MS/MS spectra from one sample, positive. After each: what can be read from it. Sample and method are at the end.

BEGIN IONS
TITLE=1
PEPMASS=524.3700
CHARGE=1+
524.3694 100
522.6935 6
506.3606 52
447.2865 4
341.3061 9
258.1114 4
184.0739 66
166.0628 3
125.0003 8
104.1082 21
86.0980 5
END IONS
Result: Lipid: LPC 18:0 (C26H54NO7P, [M+H]+). RT = 145 s.
Assigned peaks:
86.0980 C5H12N+
104.1082 C5H14NO+
125.0003 C2H6O4P+
166.0628 C5H13NO3P+
184.0739 C5H15NO4P+
341.3061 C21H41O3+
447.2865 C23H44O6P+ (C3H11NO lost)
506.3606 C26H53NO6P+ (H2O lost)
524.3694 C26H55NO7P+ precursor

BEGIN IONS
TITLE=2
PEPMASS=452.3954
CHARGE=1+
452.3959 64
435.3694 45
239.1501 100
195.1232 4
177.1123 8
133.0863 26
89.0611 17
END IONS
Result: C24H54NO6+; most likely C24H50O6 as [M+NH4]+. No structure assigned. Confidence 0.98. RT = 158 s.
Ranked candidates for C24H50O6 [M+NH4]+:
CCCCCCCCCCCCCCOCCOCCOCCOCCOCCO: 0.43
CCCCCCCCCCCCC(C)OCCOCCOCCOCCOCCO (in silico): 0.05
other: 0.52
Assigned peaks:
239.1501 C10H23O6+
435.3694 C24H51O6+ (NH3 lost)
452.3959 C24H54NO6+ precursor

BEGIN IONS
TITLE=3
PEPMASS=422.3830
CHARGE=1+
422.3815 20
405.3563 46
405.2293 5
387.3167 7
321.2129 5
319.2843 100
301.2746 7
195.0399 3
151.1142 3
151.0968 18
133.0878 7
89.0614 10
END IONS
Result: C23H52NO5+; most likely C23H48O5 as [M+NH4]+. No structure assigned. Confidence 0.96. RT = 176 s.
Assigned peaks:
151.0968 C6H15O4+
319.2843 C18H39O4+
405.3563 C23H49O5+ (NH3 lost)
422.3815 C23H52NO5+ precursor

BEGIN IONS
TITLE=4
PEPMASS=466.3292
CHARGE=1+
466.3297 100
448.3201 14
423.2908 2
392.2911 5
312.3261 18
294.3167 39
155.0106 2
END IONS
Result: C23H49NO6P+; most likely C23H48NO6P as [M+H]+. No structure assigned. Class: Glycerophospholipids. Confidence 0.98. RT = 177 s.
Assigned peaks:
294.3167 C20H40N+
312.3261 C20H42NO+
392.2911 C20H43NO4P+ (C3H6O2 lost)
448.3201 C23H47NO5P+ (H2O lost)
466.3297 C23H49NO6P+ precursor

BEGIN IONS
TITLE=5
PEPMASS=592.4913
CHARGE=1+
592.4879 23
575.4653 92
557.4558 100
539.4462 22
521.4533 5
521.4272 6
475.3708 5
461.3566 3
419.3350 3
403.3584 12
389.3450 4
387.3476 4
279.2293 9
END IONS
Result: C36H66NO5+; most likely C36H62O5 as [M+NH4]+. No structure assigned. Confidence 0.91. RT = 177 s.
Assigned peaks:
389.3450 C26H45O2+
403.3584 C27H47O2+
521.4533 C33H61O4+ (C3H5NO lost)
539.4462 C36H59O3+ (2 H2O + NH3 lost)
557.4558 C36H61O4+ (H2O + NH3 lost)
575.4653 C36H63O5+ (NH3 lost)

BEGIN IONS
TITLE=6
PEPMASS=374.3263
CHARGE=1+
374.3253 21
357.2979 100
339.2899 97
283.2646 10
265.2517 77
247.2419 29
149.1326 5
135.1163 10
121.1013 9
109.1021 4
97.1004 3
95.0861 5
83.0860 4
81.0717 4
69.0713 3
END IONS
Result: [M+NH4]+ of MG 18:1, C21H40O4. Confidence 0.91. RT = 179 s.
Assigned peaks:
83.0860 C6H11+
95.0861 C7H11+
121.1013 C9H13+
135.1163 C10H15+
149.1326 C11H17+
247.2419 C18H31+
265.2517 C18H33O+
283.2646 C18H35O2+ (C3H9NO2 lost)
339.2899 C21H39O3+ (H2O + NH3 lost)
357.2979 C21H41O4+ (NH3 lost)
374.3253 C21H44NO4+ precursor

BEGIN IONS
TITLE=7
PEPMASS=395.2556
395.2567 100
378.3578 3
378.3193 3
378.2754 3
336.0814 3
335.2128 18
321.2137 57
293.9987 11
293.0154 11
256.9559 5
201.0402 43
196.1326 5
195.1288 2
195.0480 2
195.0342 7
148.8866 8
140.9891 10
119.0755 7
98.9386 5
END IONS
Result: No annotation. RT = 181 s

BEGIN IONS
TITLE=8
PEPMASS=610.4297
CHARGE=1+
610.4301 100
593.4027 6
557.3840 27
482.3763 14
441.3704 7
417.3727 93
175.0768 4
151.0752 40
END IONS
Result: C34H60NO8+; most likely C34H56O8 as [M+NH4]+. No structure assigned. Class: Prenol lipids. Confidence 1.00. RT = 185 s.
Ranked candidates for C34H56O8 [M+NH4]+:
Cc1c(OC2OC(C(=O)O)C(O)C(O)C2O)cc2c(c1C)OC(C)(CCCC(C)CCCC(C)CCCC(C)C)CC2 (in silico): 0.19
other: 0.81
Assigned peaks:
151.0752 C9H11O2+
417.3727 C28H49O2+
441.3704 C30H49O2+
557.3840 C34H53O6+ (2 H2O + NH3 lost)
593.4027 C34H57O8+ (NH3 lost)
610.4301 C34H60NO8+ precursor

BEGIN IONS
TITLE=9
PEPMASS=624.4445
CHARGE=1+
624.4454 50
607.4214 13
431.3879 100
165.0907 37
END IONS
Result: C35H62NO8+; most likely C35H58O8 as [M+NH4]+. No structure assigned. Confidence 1.00. RT = 195 s.
Ranked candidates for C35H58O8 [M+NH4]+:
Cc1c(C)c2c(c(C)c1OC1OC(C(=O)O)C(O)C(O)C1O)CCC(C)(CCCC(C)CCCC(C)CCCC(C)C)O2 (in silico): 0.23
other: 0.77
Assigned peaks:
165.0907 C10H13O2+
431.3879 C29H51O2+
607.4214 C35H59O8+ (NH3 lost)
624.4454 C35H62NO8+ precursor

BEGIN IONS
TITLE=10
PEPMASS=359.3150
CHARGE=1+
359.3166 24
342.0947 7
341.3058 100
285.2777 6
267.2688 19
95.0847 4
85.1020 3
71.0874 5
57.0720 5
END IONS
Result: C21H42O4, [M+H]+: MG 18:0 or an isomer (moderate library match). RT = 219 s.
Assigned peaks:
85.1020 C6H13+
95.0847 C7H11+
267.2688 C18H35O+ (C3H8O3 lost)
285.2777 C18H37O2+ (C3H6O2 lost)
341.3058 C21H41O3+ (H2O lost)
359.3166 C21H43O4+ precursor

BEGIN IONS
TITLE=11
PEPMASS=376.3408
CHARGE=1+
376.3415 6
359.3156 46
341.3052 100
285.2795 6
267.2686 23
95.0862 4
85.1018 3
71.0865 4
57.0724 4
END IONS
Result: Ion formula C21H46NO4+; adduct and structure open. Confidence 1.00. RT = 220 s.
Assigned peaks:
267.2686 C18H35O+
285.2795 C18H37O2+ (C3H9NO2 lost)
341.3052 C21H41O3+ (H2O + NH3 lost)
359.3156 C21H43O4+ (NH3 lost)
376.3415 C21H46NO4+ precursor

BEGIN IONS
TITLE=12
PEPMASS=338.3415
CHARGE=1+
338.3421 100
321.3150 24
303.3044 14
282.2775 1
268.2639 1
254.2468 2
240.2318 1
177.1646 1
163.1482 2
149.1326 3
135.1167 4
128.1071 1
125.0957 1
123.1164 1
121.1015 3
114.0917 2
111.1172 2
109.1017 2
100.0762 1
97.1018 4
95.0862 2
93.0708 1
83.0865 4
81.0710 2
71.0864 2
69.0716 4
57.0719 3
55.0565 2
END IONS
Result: C22H43NO, seen as [M+H]+: FA 22:1 amide. RT = 274 s.
Assigned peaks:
71.0864 C5H11+
81.0710 C6H9+
83.0865 C6H11+
93.0708 C7H9+
95.0862 C7H11+
97.1018 C7H13+
100.0762 C5H10NO+
109.1017 C8H13+
111.1172 C8H15+
114.0917 C6H12NO+
121.1015 C9H13+
123.1164 C9H15+
125.0957 C8H13O+
128.1071 C7H14NO+
135.1167 C10H15+
149.1326 C11H17+
163.1482 C12H19+
177.1646 C13H21+
240.2318 C15H30NO+ (C7H14 lost)
254.2468 C16H32NO+ (C6H12 lost)
268.2639 C17H34NO+ (C5H10 lost)
303.3044 C22H39+ (H2O + NH3 lost)
321.3150 C22H41O+ (NH3 lost)
338.3421 C22H44NO+ precursor

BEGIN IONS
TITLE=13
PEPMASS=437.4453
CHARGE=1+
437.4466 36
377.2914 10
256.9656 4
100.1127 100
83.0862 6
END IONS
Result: C28H57N2O+; most likely C28H56N2O as [M+H]+. No structure assigned. Confidence 0.94. RT = 276 s.
Assigned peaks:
83.0862 C6H11+
100.1127 C6H14N+
437.4466 C28H57N2O+ precursor

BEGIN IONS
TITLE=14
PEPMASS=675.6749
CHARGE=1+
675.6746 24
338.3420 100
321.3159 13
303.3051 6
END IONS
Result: Ion formula C44H87N2O2+; adduct and structure open. Confidence 0.98. RT = 277 s.
Assigned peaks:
303.3051 C22H39+
321.3159 C22H41O+
338.3420 C22H44NO+
675.6746 C44H87N2O2+ precursor

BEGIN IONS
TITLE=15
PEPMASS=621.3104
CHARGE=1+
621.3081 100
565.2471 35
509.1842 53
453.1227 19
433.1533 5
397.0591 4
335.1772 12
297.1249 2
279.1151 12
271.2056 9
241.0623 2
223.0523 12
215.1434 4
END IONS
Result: C33H51O7P2+; most likely C33H50O7P2 as [M+H]+. No structure assigned. Confidence 0.95. RT = 286 s.
Ranked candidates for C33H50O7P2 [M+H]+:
CC(C)(C)c1ccc(OP2OCC3(CO2)COP(=O)(Oc2ccc(C(C)(C)C)cc2C(C)(C)C)OC3)c(C(C)(C)C)c1: 0.30
CC(C)(C)c1ccc(OP2(=O)OCC3(CO2)COP(=O)(c2ccc(C(C)(C)C)cc2C(C)(C)C)OC3)c(C(C)(C)C)c1 (in silico): 0.04
other: 0.66
Assigned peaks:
215.1434 C15H19O+
223.0523 C11H12O3P+
271.2056 C19H27O+
397.0591 C17H19O7P2+
433.1533 C19H31O7P2+
453.1227 C21H27O7P2+
509.1842 C25H35O7P2+
565.2471 C29H43O7P2+ (C4H8 lost)
621.3081 C33H51O7P2+ precursor

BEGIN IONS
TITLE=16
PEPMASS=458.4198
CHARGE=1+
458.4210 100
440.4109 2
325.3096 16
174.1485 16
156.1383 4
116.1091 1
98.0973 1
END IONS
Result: C27H56NO4+; most likely C27H55NO4 as [M+H]+. No structure assigned. Confidence 0.94. RT = 317 s.
Ranked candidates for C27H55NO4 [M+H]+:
CCCCCCCCCCCCCCCCCC(=O)OC(C)CN(CC(C)O)CC(C)O (in silico): 0.10
other: 0.90
Assigned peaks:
98.0973 C6H12N+
156.1383 C9H18NO+
174.1485 C9H20NO2+
325.3096 C21H41O2+
440.4109 C27H54NO3+ (H2O lost)
458.4210 C27H56NO4+ precursor

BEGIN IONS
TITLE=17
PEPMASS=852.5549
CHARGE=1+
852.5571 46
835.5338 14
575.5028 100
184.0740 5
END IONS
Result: C43H83NO13P+; most likely C43H79O13P as [M+NH4]+. No structure assigned. Class: Glycerophospholipids. Confidence 0.97. RT = 320 s.
Assigned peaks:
184.0740 C5H15NO4P+
575.5028 C37H67O4+
835.5338 C43H80O13P+ (NH3 lost)
852.5571 C43H83NO13P+ precursor

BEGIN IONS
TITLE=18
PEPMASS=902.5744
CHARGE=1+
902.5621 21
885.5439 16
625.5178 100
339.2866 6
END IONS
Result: C47H85NO13P+; most likely C47H81O13P as [M+NH4]+. No structure assigned. Class: Glycerophospholipids. Confidence 1.00. RT = 329 s.
Assigned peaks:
885.5439 C47H82O13P+ (NH3 lost)

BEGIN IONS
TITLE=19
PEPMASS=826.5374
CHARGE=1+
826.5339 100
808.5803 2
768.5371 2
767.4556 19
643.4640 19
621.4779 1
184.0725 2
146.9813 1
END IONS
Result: C46H78NNaO8P+; most likely C46H78NO8P as [M+Na]+. No structure assigned. Confidence 0.99. RT = 333 s.
Assigned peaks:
146.9813 C2H5NaO4P+
826.5339 C46H78NNaO8P+ precursor

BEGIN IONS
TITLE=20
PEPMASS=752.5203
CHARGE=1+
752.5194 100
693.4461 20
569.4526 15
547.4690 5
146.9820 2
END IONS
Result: C40H76NNaO8P+; most likely C40H76NO8P as [M+Na]+. No structure assigned. Confidence 0.98. RT = 340 s.
Assigned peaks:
146.9820 C2H5NaO4P+
693.4461 C37H67NaO8P+ (C3H9N lost)
752.5194 C40H76NNaO8P+ precursor

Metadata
Organism or sample type: Homo sapiens
Material: fasted plasma
Clinical group: healthy control
Method: positive mode QTOF
Study: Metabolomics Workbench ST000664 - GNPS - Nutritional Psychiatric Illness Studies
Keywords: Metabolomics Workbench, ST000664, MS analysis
